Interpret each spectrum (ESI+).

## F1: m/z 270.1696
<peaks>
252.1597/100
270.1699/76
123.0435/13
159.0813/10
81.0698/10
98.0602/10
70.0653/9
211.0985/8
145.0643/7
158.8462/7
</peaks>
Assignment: C14H24NO4+; most likely C14H23NO4 as [M+H]+. No structure assigned. RT 187 s.
Peak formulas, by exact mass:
- m/z 70.0653 C4H8N+
- m/z 81.0698 C6H9+
- m/z 98.0602 C5H8NO+
- m/z 123.0435 C7H7O2+
- m/z 145.0643 C10H9O+
- m/z 159.0813 C11H11O+
- m/z 252.1597 C14H22NO3+
- m/z 270.1699 precursor

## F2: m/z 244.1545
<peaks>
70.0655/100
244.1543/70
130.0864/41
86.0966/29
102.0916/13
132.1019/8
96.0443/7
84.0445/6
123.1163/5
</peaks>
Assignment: Ion formula C12H22NO4+; adduct and structure open. RT 133 s.
Peak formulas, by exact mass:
- m/z 70.0655 C4H8N+
- m/z 84.0445 C4H6NO+
- m/z 86.0966 C5H12N+
- m/z 96.0443 C5H6NO+
- m/z 102.0916 C5H12NO+
- m/z 123.1163 C9H15+
- m/z 130.0864 C6H12NO2+
- m/z 132.1019 C6H14NO2+
- m/z 244.1543 precursor

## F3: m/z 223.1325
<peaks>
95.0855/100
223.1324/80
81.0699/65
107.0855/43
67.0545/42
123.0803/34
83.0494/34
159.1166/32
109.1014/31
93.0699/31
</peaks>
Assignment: Ion formula C13H19O3+; adduct and structure open. RT 183 s.
Peak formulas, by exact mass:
- m/z 67.0545 C5H7+
- m/z 81.0699 C6H9+
- m/z 83.0494 C5H7O+
- m/z 93.0699 C7H9+
- m/z 95.0855 C7H11+
- m/z 107.0855 C8H11+
- m/z 109.1014 C8H13+
- m/z 123.0803 C8H11O+
- m/z 159.1166 C12H15+
- m/z 223.1324 precursor

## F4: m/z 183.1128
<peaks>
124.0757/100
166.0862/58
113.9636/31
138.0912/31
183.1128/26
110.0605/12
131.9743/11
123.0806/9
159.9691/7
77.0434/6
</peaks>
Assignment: Ion formula C9H15N2O2+; adduct and structure open. RT 76 s.
Peak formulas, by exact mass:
- m/z 110.0605 C6H8NO+
- m/z 123.0806 C8H11O+
- m/z 124.0757 C7H10NO+
- m/z 138.0912 C8H12NO+
- m/z 166.0862 C9H12NO2+
- m/z 183.1128 precursor

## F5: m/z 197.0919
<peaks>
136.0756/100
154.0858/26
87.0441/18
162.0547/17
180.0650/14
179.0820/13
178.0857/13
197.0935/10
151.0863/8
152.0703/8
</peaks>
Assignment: C9H13N2O3+; most likely C9H12N2O3 as [M+H]+. No structure assigned. RT 51 s.
Peak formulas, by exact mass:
- m/z 87.0441 C4H7O2+
- m/z 136.0756 C8H10NO+
- m/z 151.0863 C8H11N2O+
- m/z 152.0703 C8H10NO2+
- m/z 154.0858 C8H12NO2+
- m/z 162.0547 C9H8NO2+
- m/z 179.0820 C9H11N2O2+
- m/z 180.0650 C9H10NO3+
- m/z 197.0935 precursor
Ranked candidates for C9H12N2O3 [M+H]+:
- NC(=O)c1ccn(CCCC(=O)O)c1 (in silico): 0.10
- NC(=O)c1cccn1CCCC(=O)O (in silico): 0.04
- none of these: 0.86

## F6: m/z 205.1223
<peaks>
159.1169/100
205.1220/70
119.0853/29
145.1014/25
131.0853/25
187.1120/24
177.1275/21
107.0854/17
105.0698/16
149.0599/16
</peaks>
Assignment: Ion formula C13H17O2+; adduct and structure open. RT 175 s.
Peak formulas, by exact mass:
- m/z 105.0698 C8H9+
- m/z 107.0854 C8H11+
- m/z 119.0853 C9H11+
- m/z 131.0853 C10H11+
- m/z 145.1014 C11H13+
- m/z 149.0599 C9H9O2+
- m/z 159.1169 C12H15+
- m/z 177.1275 C12H17O+
- m/z 187.1120 C13H15O+
- m/z 205.1220 precursor

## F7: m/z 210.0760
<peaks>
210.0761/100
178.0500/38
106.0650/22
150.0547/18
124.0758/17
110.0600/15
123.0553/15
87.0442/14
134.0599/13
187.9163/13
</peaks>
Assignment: Ion formula C10H12NO4+; adduct and structure open. RT 47 s.
Peak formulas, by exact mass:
- m/z 87.0442 C4H7O2+
- m/z 106.0650 C7H8N+
- m/z 110.0600 C6H8NO+
- m/z 124.0758 C7H10NO+
- m/z 134.0599 C8H8NO+
- m/z 150.0547 C8H8NO2+
- m/z 178.0500 C9H8NO3+
- m/z 210.0761 precursor

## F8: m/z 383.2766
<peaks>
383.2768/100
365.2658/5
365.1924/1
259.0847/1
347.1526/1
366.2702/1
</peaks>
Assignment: C20H40NaO5+; most likely C20H40O5 as [M+Na]+. No structure assigned. RT 218 s.
Peak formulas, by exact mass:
- m/z 365.2658 C20H38NaO4+
- m/z 383.2768 precursor

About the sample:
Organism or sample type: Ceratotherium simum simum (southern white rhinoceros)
Instrument: Q Exactive
Study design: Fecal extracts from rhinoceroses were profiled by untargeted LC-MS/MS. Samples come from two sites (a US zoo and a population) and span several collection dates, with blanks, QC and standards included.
Health: healthy
Extract: methanol-water (1:1)
Method: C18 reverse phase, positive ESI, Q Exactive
Setting: zoo
Latitude and longitude as deposited: 32.88 N, 117.23 W
Sex: female
Material: feces
Data set: SD Zoo - Rhino fecal samples 2019
Tags: Rhino, fecal
